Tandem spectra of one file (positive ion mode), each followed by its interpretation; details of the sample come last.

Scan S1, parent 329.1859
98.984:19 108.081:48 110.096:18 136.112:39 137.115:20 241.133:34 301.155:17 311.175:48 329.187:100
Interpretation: Composition C19H25N2O3+; not identified further.
Candidates for C19H24N2O3 [M+H]+, with the chance of each: C=CC1CN2CCC1CC2C12Nc3cccc(O)c3C1(O)CCO2 (in silico), p=8%; CCC12CCCN3CCC(=O)c4ccccc4N(C(=O)C31)C(O)C2, p=7%; not listed, p=85%
Assigned peaks: 108.081 = C7H10N+; 110.096 = C7H12N+; 136.112 = C9H14N+; 241.133 = C15H17N2O+ (loss of C4H8O2); 301.155 = C17H21N2O3+ (loss of C2H4); 311.175 = C19H23N2O2+ (loss of H2O); 329.187 = C19H25N2O3+ (precursor)

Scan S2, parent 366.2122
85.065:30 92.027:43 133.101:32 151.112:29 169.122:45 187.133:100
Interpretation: Ion C16H32NO8+, likely [M+NH4]+ of C16H28O8; structure open.
Assigned peaks: 85.065 = C5H9O+; 133.101 = C10H13+; 151.112 = C10H15O+; 169.122 = C10H17O2+; 187.133 = C10H19O3+

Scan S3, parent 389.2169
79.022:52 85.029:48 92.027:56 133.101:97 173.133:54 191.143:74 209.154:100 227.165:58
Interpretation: Ion C19H33O8+, likely [M+H]+ of C19H32O8; structure open.
Assigned peaks: 85.029 = C4H5O2+; 92.027 = C6H4O+•; 133.101 = C10H13+; 173.133 = C13H17+; 191.143 = C13H19O+; 209.154 = C13H21O2+; 227.165 = C13H23O3+

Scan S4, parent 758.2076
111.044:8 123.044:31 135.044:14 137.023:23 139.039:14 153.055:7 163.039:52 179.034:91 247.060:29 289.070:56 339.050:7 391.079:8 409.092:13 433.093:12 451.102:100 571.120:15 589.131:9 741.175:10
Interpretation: Composition C39H36NO15+; not identified further. Another ion of the same compound would help confirm this.
Assigned peaks: 111.044 = C6H7O2+; 123.044 = C7H7O2+; 135.044 = C8H7O2+; 137.023 = C7H5O3+; 139.039 = C7H7O3+; 153.055 = C8H9O3+; 163.039 = C9H7O3+; 179.034 = C9H7O4+; 247.060 = C13H11O5+; 289.070 = C15H13O6+; 339.050 = C18H11O7+; 409.092 = C22H17O8+; 433.093 = C24H17O8+; 451.102 = C24H19O9+

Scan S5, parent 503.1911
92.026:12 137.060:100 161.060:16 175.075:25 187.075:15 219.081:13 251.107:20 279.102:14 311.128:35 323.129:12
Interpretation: Composition C26H31O10+; not identified further.
Assigned peaks: 92.026 = C6H4O+•; 137.060 = C8H9O2+; 161.060 = C10H9O2+; 175.075 = C11H11O2+; 187.075 = C12H11O2+; 219.081 = C16H11O+; 251.107 = C17H15O2+; 279.102 = C18H15O3+; 311.128 = C19H19O4+

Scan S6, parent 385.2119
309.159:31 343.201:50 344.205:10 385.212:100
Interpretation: Composition C22H29N2O4+; not identified further.
Assigned peaks: 309.159 = C19H21N2O2+ (loss of C3H8O2); 343.201 = C20H27N2O3+ (loss of C2H2O); 385.212 = C22H29N2O4+ (precursor)

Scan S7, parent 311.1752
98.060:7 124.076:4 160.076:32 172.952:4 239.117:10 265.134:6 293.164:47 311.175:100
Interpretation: Ion C19H23N2O2+, likely [M+H]+ of C19H22N2O2; structure open.
Assigned peaks: 98.060 = C5H8NO+; 124.076 = C7H10NO+; 160.076 = C10H10NO+; 239.117 = C15H15N2O+ (loss of C4H8O); 265.134 = C17H17N2O+ (loss of C2H6O); 293.164 = C19H21N2O+ (loss of H2O); 311.175 = C19H23N2O2+ (precursor)

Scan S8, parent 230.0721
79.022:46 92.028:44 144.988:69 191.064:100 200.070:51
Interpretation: Unassigned.

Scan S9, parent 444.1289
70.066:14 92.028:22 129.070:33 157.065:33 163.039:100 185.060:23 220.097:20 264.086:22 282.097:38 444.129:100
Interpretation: Composition C22H22NO9+; not identified further.
Assigned peaks: 70.066 = C4H8N+; 129.070 = C10H9+; 157.065 = C11H9O+; 163.039 = C9H7O3+; 185.060 = C12H9O2+; 220.097 = C12H14NO3+; 264.086 = C13H14NO5+; 282.097 = C13H16NO6+; 444.129 = C22H22NO9+ (precursor)

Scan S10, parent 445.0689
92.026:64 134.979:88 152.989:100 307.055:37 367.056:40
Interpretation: Not annotated.

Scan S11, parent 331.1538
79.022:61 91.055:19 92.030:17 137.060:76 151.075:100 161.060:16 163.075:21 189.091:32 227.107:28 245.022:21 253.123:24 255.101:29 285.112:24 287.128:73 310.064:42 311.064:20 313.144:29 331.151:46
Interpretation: Composition C19H23O5+; not identified further.
Assigned peaks: 91.055 = C7H7+; 137.060 = C8H9O2+; 151.075 = C9H11O2+; 161.060 = C10H9O2+; 163.075 = C10H11O2+; 189.091 = C12H13O2+; 227.107 = C15H15O2+; 253.123 = C17H17O2+ (loss of C2H6O3); 255.101 = C16H15O3+ (loss of C3H8O2); 285.112 = C17H17O4+ (loss of C2H6O); 287.128 = C17H19O4+ (loss of C2H4O); 313.144 = C19H21O4+ (loss of H2O); 331.151 = C19H23O5+ (precursor)

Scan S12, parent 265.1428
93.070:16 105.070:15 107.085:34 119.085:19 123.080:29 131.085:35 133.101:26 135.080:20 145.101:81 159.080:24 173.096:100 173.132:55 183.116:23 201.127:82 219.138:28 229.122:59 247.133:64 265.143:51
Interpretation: Composition C15H21O4+; not identified further.
Assigned peaks: 93.070 = C7H9+; 105.070 = C8H9+; 107.085 = C8H11+; 119.085 = C9H11+; 123.080 = C8H11O+; 131.085 = C10H11+; 133.101 = C10H13+; 135.080 = C9H11O+; 145.101 = C11H13+; 159.080 = C11H11O+; 173.096 = C12H13O+ (loss of C3H8O3); 173.132 = C13H17+ (loss of C2H4O4); 183.116 = C14H15+ (loss of CH6O4); 201.127 = C14H17O+ (loss of CH2O2 + H2O); 219.138 = C14H19O2+ (loss of CH2O2); 229.122 = C15H17O2+ (loss of 2 H2O); 247.133 = C15H19O3+ (loss of H2O); 265.143 = C15H21O4+ (precursor)
